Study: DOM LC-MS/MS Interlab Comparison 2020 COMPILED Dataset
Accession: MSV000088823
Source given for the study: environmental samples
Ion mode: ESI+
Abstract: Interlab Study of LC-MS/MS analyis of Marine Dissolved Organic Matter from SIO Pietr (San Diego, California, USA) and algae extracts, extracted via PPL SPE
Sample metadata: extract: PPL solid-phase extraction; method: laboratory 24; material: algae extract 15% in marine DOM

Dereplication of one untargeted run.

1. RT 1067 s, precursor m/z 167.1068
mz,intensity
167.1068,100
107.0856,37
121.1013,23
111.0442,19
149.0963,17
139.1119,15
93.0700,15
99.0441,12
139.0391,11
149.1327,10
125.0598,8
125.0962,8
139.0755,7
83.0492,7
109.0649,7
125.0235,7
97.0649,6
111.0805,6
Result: The ion is C10H15O2+. Confidence 1.00.
Annotated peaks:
  83.0492 C5H7O+
  93.0700 C7H9+
  97.0649 C6H9O+
  99.0441 C5H7O2+
  107.0856 C8H11+
  109.0649 C7H9O+
  111.0442 C6H7O2+
  111.0805 C7H11O+
  121.1013 C9H13+
  125.0598 C7H9O2+
  125.0962 C8H13O+
  139.0755 C8H11O2+
  139.1119 C9H15O+
  149.0963 C10H13O+
  167.1068 C10H15O2+ precursor

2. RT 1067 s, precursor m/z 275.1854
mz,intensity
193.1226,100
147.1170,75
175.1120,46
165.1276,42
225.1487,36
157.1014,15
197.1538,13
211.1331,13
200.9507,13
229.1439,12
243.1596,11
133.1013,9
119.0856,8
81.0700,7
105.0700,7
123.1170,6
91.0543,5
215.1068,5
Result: C14H27O5+; most likely C14H26O5 as [M+H]+. No structure assigned. Class: Fatty Acyls. Confidence 1.00.
Chance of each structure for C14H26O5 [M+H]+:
  0.18 dimethyl 3-hydroxydodecanedioate, COC(=O)CCCCCCCCC(O)CC(=O)OC
  0.82 something else
Annotated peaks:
  81.0700 C6H9+
  91.0543 C7H7+
  105.0700 C8H9+
  119.0856 C9H11+
  123.1170 C9H15+
  133.1013 C10H13+
  147.1170 C11H15+
  157.1014 C12H13+
  165.1276 C11H17O+
  175.1120 C12H15O+
  193.1226 C12H17O2+
  197.1538 C12H21O2+
  211.1331 C12H19O3+
  225.1487 C13H21O3+
  229.1439 C12H21O4+
  243.1596 C13H23O4+

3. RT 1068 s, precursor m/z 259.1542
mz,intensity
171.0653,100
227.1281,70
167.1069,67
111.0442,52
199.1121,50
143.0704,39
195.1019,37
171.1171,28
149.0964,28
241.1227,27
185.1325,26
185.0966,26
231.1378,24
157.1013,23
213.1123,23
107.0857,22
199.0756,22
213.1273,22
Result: C13H23O5+; most likely C13H22O5 as [M+H]+. No structure assigned. Confidence 0.97.
Annotated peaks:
  107.0857 C8H11+
  111.0442 C6H7O2+
  143.0704 C7H11O3+
  149.0964 C10H13O+
  157.1013 C12H13+
  167.1069 C10H15O2+
  171.0653 C8H11O4+
  195.1019 C11H15O3+
  213.1123 C11H17O4+
  227.1281 C12H19O4+
